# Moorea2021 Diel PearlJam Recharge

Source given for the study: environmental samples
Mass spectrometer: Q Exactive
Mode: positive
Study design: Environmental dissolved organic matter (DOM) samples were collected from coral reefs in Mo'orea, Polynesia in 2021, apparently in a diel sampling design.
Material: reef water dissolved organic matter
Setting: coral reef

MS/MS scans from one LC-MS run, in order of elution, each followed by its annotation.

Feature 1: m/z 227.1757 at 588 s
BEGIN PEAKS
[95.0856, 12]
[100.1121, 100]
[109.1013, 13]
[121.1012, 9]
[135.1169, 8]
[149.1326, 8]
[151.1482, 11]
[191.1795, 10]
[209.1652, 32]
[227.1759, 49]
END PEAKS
The ion is C12H23N2O2+. Estimated probability 0.97.
Peak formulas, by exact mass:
  m/z 227.1759 precursor
  m/z 209.1652 C12H21N2O+ (H2O lost)
  m/z 151.1482 C11H19+ (CH4N2O2 lost)
  m/z 149.1326 C11H17+ (CH6N2O2 lost)
  m/z 135.1169 C10H15+ (C2H8N2O2 lost)
  m/z 121.1012 C9H13+
  m/z 109.1013 C8H13+
  m/z 100.1121 C6H14N+
  m/z 95.0856 C7H11+

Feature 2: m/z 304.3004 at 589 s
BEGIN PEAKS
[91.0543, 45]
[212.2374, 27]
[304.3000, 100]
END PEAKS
Benzododecinium, CCCCCCCCCCCC[N+](C)(C)Cc1ccccc1 or a close isomer (C21H38N, [M]+). Likely class: Benzene and substituted derivatives. Estimated probability 0.97.
Peak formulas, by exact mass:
  m/z 304.3000 precursor
  m/z 212.2374 C14H30N+ (C7H8 lost)
  m/z 91.0543 C7H7+
Candidates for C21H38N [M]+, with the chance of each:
  0.97 Benzododecinium, CCCCCCCCCCCC[N+](C)(C)Cc1ccccc1
  0.03 other

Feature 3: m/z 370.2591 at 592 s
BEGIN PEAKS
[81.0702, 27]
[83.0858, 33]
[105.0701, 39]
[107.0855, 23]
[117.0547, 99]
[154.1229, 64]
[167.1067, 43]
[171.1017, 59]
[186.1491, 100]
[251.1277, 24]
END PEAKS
The ion is C20H36NO5+. Estimated probability 1.00.
Peak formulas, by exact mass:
  m/z 186.1491 C10H20NO2+
  m/z 171.1017 C9H15O3+
  m/z 167.1067 C10H15O2+
  m/z 154.1229 C9H16NO+
  m/z 117.0547 C5H9O3+
  m/z 107.0855 C8H11+
  m/z 105.0701 C8H9+
  m/z 83.0858 C6H11+
  m/z 81.0702 C6H9+

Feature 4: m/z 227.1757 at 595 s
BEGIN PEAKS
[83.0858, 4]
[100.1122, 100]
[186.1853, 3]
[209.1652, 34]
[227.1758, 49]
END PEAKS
The ion is C12H23N2O2+. Estimated probability 1.00.
Peak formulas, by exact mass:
  m/z 227.1758 precursor
  m/z 209.1652 C12H21N2O+ (H2O lost)
  m/z 100.1122 C6H14N+
  m/z 83.0858 C6H11+

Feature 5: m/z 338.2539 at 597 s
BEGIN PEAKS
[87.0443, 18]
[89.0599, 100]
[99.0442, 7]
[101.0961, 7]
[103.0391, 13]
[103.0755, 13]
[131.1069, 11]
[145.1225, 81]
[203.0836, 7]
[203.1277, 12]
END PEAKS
C16H36NO6+; most likely C16H32O6 as [M+NH4]+. No structure assigned. Estimated probability 0.97.
Peak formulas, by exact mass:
  m/z 145.1225 C8H17O2+
  m/z 131.1069 C7H15O2+
  m/z 103.0755 C5H11O2+
  m/z 103.0391 C4H7O3+
  m/z 101.0961 C6H13O+
  m/z 99.0442 C5H7O2+
  m/z 89.0599 C4H9O2+
  m/z 87.0443 C4H7O2+
Candidates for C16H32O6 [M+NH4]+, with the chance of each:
  0.46 2-(2-butoxyethoxy)ethyl 2-(2-butoxyethoxy)acetate, CCCCOCCOCCOC(=O)COCCOCCCC
  0.54 other

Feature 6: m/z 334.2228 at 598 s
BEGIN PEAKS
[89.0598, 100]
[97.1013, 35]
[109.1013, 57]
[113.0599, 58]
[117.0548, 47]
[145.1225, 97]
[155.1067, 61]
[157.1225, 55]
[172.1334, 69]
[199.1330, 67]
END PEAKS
The ion is C16H32NO6+. Estimated probability 0.95.
Peak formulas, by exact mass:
  m/z 199.1330 C11H19O3+
  m/z 172.1334 C9H18NO2+
  m/z 157.1225 C9H17O2+
  m/z 155.1067 C9H15O2+
  m/z 145.1225 C8H17O2+
  m/z 117.0548 C5H9O3+
  m/z 113.0599 C6H9O2+
  m/z 109.1013 C8H13+
  m/z 97.1013 C7H13+
  m/z 89.0598 C4H9O2+

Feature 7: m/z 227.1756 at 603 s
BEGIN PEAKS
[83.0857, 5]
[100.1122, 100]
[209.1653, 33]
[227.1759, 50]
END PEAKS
The ion is C12H23N2O2+. Estimated probability 1.00.
Peak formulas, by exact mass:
  m/z 227.1759 precursor
  m/z 209.1653 C12H21N2O+ (H2O lost)
  m/z 100.1122 C6H14N+
  m/z 83.0857 C6H11+

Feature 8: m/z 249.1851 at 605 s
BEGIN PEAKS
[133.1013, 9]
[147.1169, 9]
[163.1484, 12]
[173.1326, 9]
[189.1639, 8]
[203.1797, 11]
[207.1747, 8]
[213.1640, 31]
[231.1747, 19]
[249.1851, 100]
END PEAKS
The ion is C16H25O2+. Estimated probability 1.00.
Peak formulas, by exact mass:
  m/z 249.1851 precursor
  m/z 231.1747 C16H23O+ (H2O lost)
  m/z 213.1640 C16H21+ (2 H2O lost)
  m/z 207.1747 C14H23O+ (C2H2O lost)
  m/z 203.1797 C15H23+ (CH2O2 lost)
  m/z 189.1639 C14H21+ (C2H4O2 lost)
  m/z 173.1326 C13H17+ (C3H8O2 lost)
  m/z 163.1484 C12H19+ (C4H6O2 lost)
  m/z 147.1169 C11H15+
  m/z 133.1013 C10H13+

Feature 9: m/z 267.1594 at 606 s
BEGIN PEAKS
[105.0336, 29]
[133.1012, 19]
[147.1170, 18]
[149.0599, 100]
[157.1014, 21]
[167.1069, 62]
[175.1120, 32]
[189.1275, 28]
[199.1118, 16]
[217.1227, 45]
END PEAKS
The ion is C15H23O4+. Likely class: Benzene and substituted derivatives. Estimated probability 1.00.
Peak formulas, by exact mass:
  m/z 217.1227 C14H17O2+ (CH6O2 lost)
  m/z 199.1118 C14H15O+ (CH8O3 lost)
  m/z 189.1275 C13H17O+ (C2H6O3 lost)
  m/z 175.1120 C12H15O+ (C3H8O3 lost)
  m/z 167.1069 C10H15O2+
  m/z 157.1014 C12H13+
  m/z 149.0599 C9H9O2+
  m/z 147.1170 C11H15+
  m/z 133.1012 C10H13+
  m/z 105.0336 C7H5O+

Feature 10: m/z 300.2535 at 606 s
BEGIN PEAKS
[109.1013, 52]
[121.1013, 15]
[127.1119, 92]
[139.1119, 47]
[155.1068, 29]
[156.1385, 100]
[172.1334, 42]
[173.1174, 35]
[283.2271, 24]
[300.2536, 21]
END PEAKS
The ion is C17H34NO3+. Estimated probability 0.99.
Peak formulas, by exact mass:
  m/z 300.2536 precursor
  m/z 283.2271 C17H31O3+ (NH3 lost)
  m/z 173.1174 C9H17O3+
  m/z 172.1334 C9H18NO2+
  m/z 156.1385 C9H18NO+
  m/z 155.1068 C9H15O2+
  m/z 139.1119 C9H15O+
  m/z 127.1119 C8H15O+
  m/z 121.1013 C9H13+
  m/z 109.1013 C8H13+

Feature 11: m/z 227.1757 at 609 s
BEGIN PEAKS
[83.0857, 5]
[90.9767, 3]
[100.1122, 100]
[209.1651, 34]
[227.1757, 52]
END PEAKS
The ion is C12H23N2O2+. Estimated probability 1.00.
Peak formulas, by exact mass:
  m/z 227.1757 precursor
  m/z 209.1651 C12H21N2O+ (H2O lost)
  m/z 100.1122 C6H14N+
  m/z 83.0857 C6H11+

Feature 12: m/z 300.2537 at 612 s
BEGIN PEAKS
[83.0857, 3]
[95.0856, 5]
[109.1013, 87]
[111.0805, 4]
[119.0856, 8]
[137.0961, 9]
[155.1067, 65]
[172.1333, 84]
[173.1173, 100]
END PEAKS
The ion is C17H34NO3+. Estimated probability 0.97.
Peak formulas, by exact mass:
  m/z 173.1173 C9H17O3+
  m/z 172.1333 C9H18NO2+
  m/z 155.1067 C9H15O2+
  m/z 137.0961 C9H13O+
  m/z 119.0856 C9H11+
  m/z 109.1013 C8H13+
  m/z 95.0856 C7H11+

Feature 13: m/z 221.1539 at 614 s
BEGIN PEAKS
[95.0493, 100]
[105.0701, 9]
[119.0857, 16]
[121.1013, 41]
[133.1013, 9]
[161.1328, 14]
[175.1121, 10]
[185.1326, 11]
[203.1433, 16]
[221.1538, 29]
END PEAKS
The ion is C14H21O2+. Estimated probability 1.00.
Peak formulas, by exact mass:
  m/z 221.1538 precursor
  m/z 203.1433 C14H19O+ (H2O lost)
  m/z 185.1326 C14H17+ (2 H2O lost)
  m/z 175.1121 C12H15O+ (C2H6O lost)
  m/z 161.1328 C12H17+ (C2H4O2 lost)
  m/z 133.1013 C10H13+ (C4H8O2 lost)
  m/z 121.1013 C9H13+
  m/z 119.0857 C9H11+
  m/z 105.0701 C8H9+
  m/z 95.0493 C6H7O+

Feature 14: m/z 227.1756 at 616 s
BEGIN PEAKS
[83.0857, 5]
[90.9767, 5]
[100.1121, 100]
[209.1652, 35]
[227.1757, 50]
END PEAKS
The ion is C12H23N2O2+. Estimated probability 1.00.
Peak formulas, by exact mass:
  m/z 227.1757 precursor
  m/z 209.1652 C12H21N2O+ (H2O lost)
  m/z 100.1121 C6H14N+
  m/z 83.0857 C6H11+

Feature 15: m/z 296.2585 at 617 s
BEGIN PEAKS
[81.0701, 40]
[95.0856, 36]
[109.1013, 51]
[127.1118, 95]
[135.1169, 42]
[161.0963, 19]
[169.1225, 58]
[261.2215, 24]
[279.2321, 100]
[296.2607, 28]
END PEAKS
The ion is C18H34NO2+. Estimated probability 0.98.
Peak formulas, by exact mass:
  m/z 296.2607 precursor
  m/z 279.2321 C18H31O2+ (NH3 lost)
  m/z 261.2215 C18H29O+ (H2O + NH3 lost)
  m/z 169.1225 C10H17O2+
  m/z 161.0963 C11H13O+
  m/z 135.1169 C10H15+
  m/z 127.1118 C8H15O+
  m/z 109.1013 C8H13+
  m/z 95.0856 C7H11+
  m/z 81.0701 C6H9+

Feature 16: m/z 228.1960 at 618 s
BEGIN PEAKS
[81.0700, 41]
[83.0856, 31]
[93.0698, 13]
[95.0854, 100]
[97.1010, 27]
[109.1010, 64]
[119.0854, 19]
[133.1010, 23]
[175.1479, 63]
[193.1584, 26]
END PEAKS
The ion is C13H26NO2+. Likely class: Fatty Acyls. Estimated probability 1.00.
Peak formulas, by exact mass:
  m/z 193.1584 C13H21O+ (H2O + NH3 lost)
  m/z 175.1479 C13H19+ (2 H2O + NH3 lost)
  m/z 133.1010 C10H13+ (C3H13NO2 lost)
  m/z 119.0854 C9H11+
  m/z 109.1010 C8H13+
  m/z 97.1010 C7H13+
  m/z 95.0854 C7H11+
  m/z 93.0698 C7H9+
  m/z 83.0856 C6H11+
  m/z 81.0700 C6H9+

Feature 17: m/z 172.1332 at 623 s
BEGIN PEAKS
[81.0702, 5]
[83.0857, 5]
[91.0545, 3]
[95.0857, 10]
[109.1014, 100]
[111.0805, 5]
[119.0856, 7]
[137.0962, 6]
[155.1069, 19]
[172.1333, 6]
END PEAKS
The ion is C9H18NO2+. Estimated probability 1.00.
Peak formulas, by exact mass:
  m/z 172.1333 precursor
  m/z 155.1069 C9H15O2+ (NH3 lost)
  m/z 137.0962 C9H13O+ (H2O + NH3 lost)
  m/z 119.0856 C9H11+ (2 H2O + NH3 lost)
  m/z 111.0805 C7H11O+ (C2H7NO lost)
  m/z 109.1014 C8H13+ (CH5NO2 lost)
  m/z 95.0857 C7H11+ (C2H7NO2 lost)
  m/z 83.0857 C6H11+ (C3H7NO2 lost)
  m/z 81.0702 C6H9+ (C3H9NO2 lost)

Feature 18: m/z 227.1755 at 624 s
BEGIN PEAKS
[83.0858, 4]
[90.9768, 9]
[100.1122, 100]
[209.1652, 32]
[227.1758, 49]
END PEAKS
The ion is C12H23N2O2+. Estimated probability 1.00.
Peak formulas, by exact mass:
  m/z 227.1758 precursor
  m/z 209.1652 C12H21N2O+ (H2O lost)
  m/z 100.1122 C6H14N+

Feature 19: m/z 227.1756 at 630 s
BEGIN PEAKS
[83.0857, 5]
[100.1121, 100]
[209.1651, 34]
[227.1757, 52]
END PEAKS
The ion is C12H23N2O2+. Estimated probability 1.00.
Peak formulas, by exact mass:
  m/z 227.1757 precursor
  m/z 209.1651 C12H21N2O+ (H2O lost)
  m/z 100.1121 C6H14N+
  m/z 83.0857 C6H11+

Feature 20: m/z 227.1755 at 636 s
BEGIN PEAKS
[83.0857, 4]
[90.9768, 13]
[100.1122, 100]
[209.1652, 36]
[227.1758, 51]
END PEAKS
The ion is C12H23N2O2+. Estimated probability 1.00.
Peak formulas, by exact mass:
  m/z 227.1758 precursor
  m/z 209.1652 C12H21N2O+ (H2O lost)
  m/z 100.1122 C6H14N+
  m/z 83.0857 C6H11+

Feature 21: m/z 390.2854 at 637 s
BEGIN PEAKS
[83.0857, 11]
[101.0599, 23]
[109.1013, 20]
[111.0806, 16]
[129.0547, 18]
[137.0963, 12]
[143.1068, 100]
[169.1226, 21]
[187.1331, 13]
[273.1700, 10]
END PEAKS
The ion is C20H40NO6+. Estimated probability 0.90.
Peak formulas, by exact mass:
  m/z 273.1700 C14H25O5+
  m/z 187.1331 C10H19O3+
  m/z 169.1226 C10H17O2+
  m/z 143.1068 C8H15O2+
  m/z 137.0963 C9H13O+
  m/z 129.0547 C6H9O3+
  m/z 111.0806 C7H11O+
  m/z 109.1013 C8H13+
  m/z 101.0599 C5H9O2+
  m/z 83.0857 C6H11+

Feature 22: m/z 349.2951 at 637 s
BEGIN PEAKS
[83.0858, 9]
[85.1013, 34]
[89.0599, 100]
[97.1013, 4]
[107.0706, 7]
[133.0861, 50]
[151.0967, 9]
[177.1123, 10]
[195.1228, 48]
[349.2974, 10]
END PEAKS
C19H41O5+; most likely C19H40O5 as [M+H]+. No structure assigned. Likely class: Organooxygen compounds. Estimated probability 0.97.
Peak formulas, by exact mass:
  m/z 349.2974 precursor
  m/z 195.1228 C8H19O5+
  m/z 151.0967 C6H15O4+
  m/z 107.0706 C4H11O3+
  m/z 97.1013 C7H13+
  m/z 85.1013 C6H13+
  m/z 83.0858 C6H11+
Candidates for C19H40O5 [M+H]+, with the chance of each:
  0.30 2-[2-[2-(2-undecoxyethoxy)ethoxy]ethoxy]ethanol, CCCCCCCCCCCOCCOCCOCCOCCO
  0.06 2-[2-[2-[2-(3-methyldecoxy)ethoxy]ethoxy]ethoxy]ethanol, CCCCCCCC(C)CCOCCOCCOCCOCCO
  0.05 2-[2-[2-[2-(2-methyldecoxy)ethoxy]ethoxy]ethoxy]ethanol, CCCCCCCCC(C)COCCOCCOCCOCCO
  0.04 2-[2-[2-[2-(9-methyldecoxy)ethoxy]ethoxy]ethoxy]ethanol, CC(C)CCCCCCCCOCCOCCOCCOCCO
  0.03 2-[2-[2-[2-(4-methyldecoxy)ethoxy]ethoxy]ethoxy]ethanol, CCCCCCC(C)CCCOCCOCCOCCOCCO
  0.52 other

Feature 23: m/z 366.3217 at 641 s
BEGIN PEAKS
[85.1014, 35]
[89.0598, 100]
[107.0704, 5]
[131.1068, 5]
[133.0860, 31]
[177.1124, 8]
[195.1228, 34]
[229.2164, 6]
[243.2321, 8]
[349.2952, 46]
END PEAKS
C19H44NO5+; most likely C19H40O5 as [M+NH4]+. No structure assigned. Likely class: Organooxygen compounds. Estimated probability 0.97.
Peak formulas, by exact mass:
  m/z 349.2952 C19H41O5+ (NH3 lost)
  m/z 195.1228 C8H19O5+
  m/z 131.1068 C7H15O2+
  m/z 107.0704 C4H11O3+
  m/z 85.1014 C6H13+
Candidates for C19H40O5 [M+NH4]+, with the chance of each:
  0.49 2-[2-[2-(2-undecoxyethoxy)ethoxy]ethoxy]ethanol, CCCCCCCCCCCOCCOCCOCCOCCO
  0.51 other

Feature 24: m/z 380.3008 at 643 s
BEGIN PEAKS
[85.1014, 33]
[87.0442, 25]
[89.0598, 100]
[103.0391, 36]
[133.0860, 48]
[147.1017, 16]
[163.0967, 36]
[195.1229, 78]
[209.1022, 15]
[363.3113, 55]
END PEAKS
C19H42NO6+; most likely C19H38O6 as [M+NH4]+. No structure assigned. Likely class: Carboxylic acids and derivatives. Estimated probability 0.97.
Peak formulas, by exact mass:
  m/z 209.1022 C8H17O6+
  m/z 195.1229 C8H19O5+
  m/z 163.0967 C7H15O4+
  m/z 147.1017 C7H15O3+
  m/z 133.0860 C6H13O3+
  m/z 103.0391 C4H7O3+
  m/z 89.0598 C4H9O2+
  m/z 87.0442 C4H7O2+
  m/z 85.1014 C6H13+
Candidates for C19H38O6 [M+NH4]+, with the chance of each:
  0.11 2-[2-[2-(2-undecoxyethoxy)ethoxy]ethoxy]acetic acid, CCCCCCCCCCCOCCOCCOCCOCC(=O)O
  0.89 other

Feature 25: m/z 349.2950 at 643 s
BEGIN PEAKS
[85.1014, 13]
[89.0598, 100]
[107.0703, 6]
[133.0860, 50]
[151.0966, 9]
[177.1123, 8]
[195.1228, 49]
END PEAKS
The ion is C19H41O5+. Likely class: Organooxygen compounds. Estimated probability 1.00.
Peak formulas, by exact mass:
  m/z 195.1228 C8H19O5+
  m/z 151.0966 C6H15O4+
  m/z 107.0703 C4H11O3+
  m/z 85.1014 C6H13+

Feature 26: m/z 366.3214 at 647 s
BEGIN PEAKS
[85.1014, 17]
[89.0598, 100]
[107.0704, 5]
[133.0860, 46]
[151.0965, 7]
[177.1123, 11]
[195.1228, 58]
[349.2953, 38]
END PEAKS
C19H44NO5+; most likely C19H40O5 as [M+NH4]+. No structure assigned. Likely class: Organooxygen compounds. Estimated probability 0.99.
Peak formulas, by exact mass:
  m/z 349.2953 C19H41O5+ (NH3 lost)
  m/z 195.1228 C8H19O5+
  m/z 151.0965 C6H15O4+
  m/z 107.0704 C4H11O3+
  m/z 85.1014 C6H13+
Candidates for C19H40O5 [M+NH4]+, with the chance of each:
  0.49 2-[2-[2-(2-undecoxyethoxy)ethoxy]ethoxy]ethanol, CCCCCCCCCCCOCCOCCOCCOCCO
  0.51 other

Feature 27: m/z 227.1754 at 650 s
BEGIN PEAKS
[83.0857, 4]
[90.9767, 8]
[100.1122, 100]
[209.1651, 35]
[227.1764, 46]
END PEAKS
The ion is C12H23N2O2+. Estimated probability 1.00.
Peak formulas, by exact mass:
  m/z 227.1764 precursor
  m/z 209.1651 C12H21N2O+ (H2O lost)
  m/z 100.1122 C6H14N+
  m/z 83.0857 C6H11+

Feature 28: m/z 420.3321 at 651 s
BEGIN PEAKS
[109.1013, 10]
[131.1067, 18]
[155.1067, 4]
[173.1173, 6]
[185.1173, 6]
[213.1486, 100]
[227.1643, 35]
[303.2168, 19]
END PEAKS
C22H46NO6+; most likely C22H42O6 as [M+NH4]+. No structure assigned. Likely class: Fatty Acyls. Estimated probability 0.87.
Peak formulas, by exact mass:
  m/z 303.2168 C16H31O5+
  m/z 227.1643 C13H23O3+
  m/z 213.1486 C12H21O3+
  m/z 185.1173 C10H17O3+
  m/z 173.1173 C9H17O3+
  m/z 131.1067 C7H15O2+
  m/z 109.1013 C8H13+

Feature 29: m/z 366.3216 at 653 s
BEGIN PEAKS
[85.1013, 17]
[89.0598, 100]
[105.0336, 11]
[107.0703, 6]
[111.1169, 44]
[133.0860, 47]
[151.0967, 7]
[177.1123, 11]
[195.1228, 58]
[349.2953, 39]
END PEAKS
C19H44NO5+; most likely C19H40O5 as [M+NH4]+. No structure assigned. Likely class: Organooxygen compounds. Estimated probability 0.97.
Peak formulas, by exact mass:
  m/z 349.2953 C19H41O5+ (NH3 lost)
  m/z 195.1228 C8H19O5+
  m/z 151.0967 C6H15O4+
  m/z 111.1169 C8H15+
  m/z 107.0703 C4H11O3+
  m/z 85.1013 C6H13+
Candidates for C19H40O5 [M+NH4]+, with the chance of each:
  0.49 2-[2-[2-(2-undecoxyethoxy)ethoxy]ethoxy]ethanol, CCCCCCCCCCCOCCOCCOCCOCCO
  0.51 other

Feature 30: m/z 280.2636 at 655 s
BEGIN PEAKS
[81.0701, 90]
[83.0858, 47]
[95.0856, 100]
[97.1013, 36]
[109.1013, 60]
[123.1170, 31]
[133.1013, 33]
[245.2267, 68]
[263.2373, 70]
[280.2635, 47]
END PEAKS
The ion is C18H34NO+. Likely class: Fatty Acyls. Estimated probability 0.99.
Peak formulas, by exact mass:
  m/z 280.2635 precursor
  m/z 263.2373 C18H31O+ (NH3 lost)
  m/z 245.2267 C18H29+ (H2O + NH3 lost)
  m/z 133.1013 C10H13+
  m/z 123.1170 C9H15+
  m/z 109.1013 C8H13+
  m/z 97.1013 C7H13+
  m/z 95.0856 C7H11+
  m/z 83.0858 C6H11+
  m/z 81.0701 C6H9+

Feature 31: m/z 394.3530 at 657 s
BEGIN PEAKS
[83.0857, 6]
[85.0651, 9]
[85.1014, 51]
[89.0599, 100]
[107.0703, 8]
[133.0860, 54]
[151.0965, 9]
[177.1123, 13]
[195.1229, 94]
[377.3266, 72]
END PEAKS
C21H48NO5+; most likely C21H44O5 as [M+NH4]+. No structure assigned. Likely class: Organooxygen compounds. Estimated probability 0.98.
Peak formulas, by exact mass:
  m/z 377.3266 C21H45O5+ (NH3 lost)
  m/z 195.1229 C8H19O5+
  m/z 151.0965 C6H15O4+
  m/z 107.0703 C4H11O3+
  m/z 85.1014 C6H13+
  m/z 85.0651 C5H9O+
  m/z 83.0857 C6H11+
Candidates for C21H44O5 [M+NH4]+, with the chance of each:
  0.39 2-[2-[2-(2-tridecoxyethoxy)ethoxy]ethoxy]ethanol, CCCCCCCCCCCCCOCCOCCOCCOCCO
  0.11 2-[2-[2-[2-(11-methyldodecoxy)ethoxy]ethoxy]ethoxy]ethanol, CC(C)CCCCCCCCCCOCCOCCOCCOCCO
  0.03 CCCCCCCCCC(C)CCOCCOCCOCCOCCO (in silico)
  0.47 other

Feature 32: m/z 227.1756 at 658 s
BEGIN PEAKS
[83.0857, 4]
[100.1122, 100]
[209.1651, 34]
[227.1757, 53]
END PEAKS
The ion is C12H23N2O2+. Estimated probability 1.00.
Peak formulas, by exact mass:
  m/z 227.1757 precursor
  m/z 209.1651 C12H21N2O+ (H2O lost)
  m/z 100.1122 C6H14N+
  m/z 83.0857 C6H11+

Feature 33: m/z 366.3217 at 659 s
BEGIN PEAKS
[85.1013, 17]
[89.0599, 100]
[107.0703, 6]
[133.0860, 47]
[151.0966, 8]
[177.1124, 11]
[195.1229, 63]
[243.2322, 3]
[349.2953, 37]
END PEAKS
C19H44NO5+; most likely C19H40O5 as [M+NH4]+. No structure assigned. Likely class: Organooxygen compounds. Estimated probability 0.99.
Peak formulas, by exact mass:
  m/z 349.2953 C19H41O5+ (NH3 lost)
  m/z 195.1229 C8H19O5+
  m/z 151.0966 C6H15O4+
  m/z 107.0703 C4H11O3+
  m/z 85.1013 C6H13+
Candidates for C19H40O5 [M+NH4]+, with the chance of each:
  0.49 2-[2-[2-(2-undecoxyethoxy)ethoxy]ethoxy]ethanol, CCCCCCCCCCCOCCOCCOCCOCCO
  0.51 other

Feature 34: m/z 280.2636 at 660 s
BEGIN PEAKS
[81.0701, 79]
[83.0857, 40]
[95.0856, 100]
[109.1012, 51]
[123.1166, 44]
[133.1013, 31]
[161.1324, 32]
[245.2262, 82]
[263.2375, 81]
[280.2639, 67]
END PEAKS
The ion is C18H34NO+. Estimated probability 0.99.
Peak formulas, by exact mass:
  m/z 280.2639 precursor
  m/z 263.2375 C18H31O+ (NH3 lost)
  m/z 245.2262 C18H29+ (H2O + NH3 lost)
  m/z 133.1013 C10H13+
  m/z 123.1166 C9H15+
  m/z 109.1012 C8H13+
  m/z 95.0856 C7H11+
  m/z 83.0857 C6H11+
  m/z 81.0701 C6H9+

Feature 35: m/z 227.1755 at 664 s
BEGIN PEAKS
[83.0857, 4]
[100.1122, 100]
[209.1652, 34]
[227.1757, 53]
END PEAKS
The ion is C12H23N2O2+. Estimated probability 1.00.
Peak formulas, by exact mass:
  m/z 227.1757 precursor
  m/z 209.1652 C12H21N2O+ (H2O lost)
  m/z 100.1122 C6H14N+

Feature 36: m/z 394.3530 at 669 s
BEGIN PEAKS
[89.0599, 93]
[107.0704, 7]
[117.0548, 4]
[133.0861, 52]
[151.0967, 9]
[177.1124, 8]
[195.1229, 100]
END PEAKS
C21H48NO5+; most likely C21H44O5 as [M+NH4]+. No structure assigned. Likely class: Organooxygen compounds. Estimated probability 0.98.
Peak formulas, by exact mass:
  m/z 195.1229 C8H19O5+
  m/z 151.0967 C6H15O4+
  m/z 107.0704 C4H11O3+
Candidates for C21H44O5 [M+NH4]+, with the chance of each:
  0.13 2-[2-[2-(2-tridecoxyethoxy)ethoxy]ethoxy]ethanol, CCCCCCCCCCCCCOCCOCCOCCOCCO
  0.06 2-[2-[2-(2-tridecan-7-yloxyethoxy)ethoxy]ethoxy]ethanol, CCCCCCC(CCCCCC)OCCOCCOCCOCCO
  0.04 CCCCCCCCCCCC(C)OCCOCCOCCOCCO (in silico)
  0.77 other

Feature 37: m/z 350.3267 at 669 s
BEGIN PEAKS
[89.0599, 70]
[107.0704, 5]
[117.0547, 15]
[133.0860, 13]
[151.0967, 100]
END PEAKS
C19H44NO4+; most likely C19H40O4 as [M+NH4]+. No structure assigned. Likely class: Organooxygen compounds. Estimated probability 0.98.
Peak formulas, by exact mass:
  m/z 151.0967 C6H15O4+
  m/z 117.0547 C5H9O3+
  m/z 107.0704 C4H11O3+
Candidates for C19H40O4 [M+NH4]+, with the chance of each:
  0.48 2-[2-(2-tridecoxyethoxy)ethoxy]ethanol, CCCCCCCCCCCCCOCCOCCOCCO
  0.52 other

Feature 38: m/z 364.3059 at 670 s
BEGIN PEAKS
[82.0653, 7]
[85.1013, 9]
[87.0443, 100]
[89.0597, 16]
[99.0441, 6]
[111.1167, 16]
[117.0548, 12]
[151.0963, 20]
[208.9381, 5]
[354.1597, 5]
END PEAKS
The ion is C19H42NO5+. Estimated probability 0.98.
Peak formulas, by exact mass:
  m/z 151.0963 C6H15O4+
  m/z 117.0548 C5H9O3+
  m/z 111.1167 C8H15+
  m/z 99.0441 C5H7O2+
  m/z 87.0443 C4H7O2+
  m/z 85.1013 C6H13+
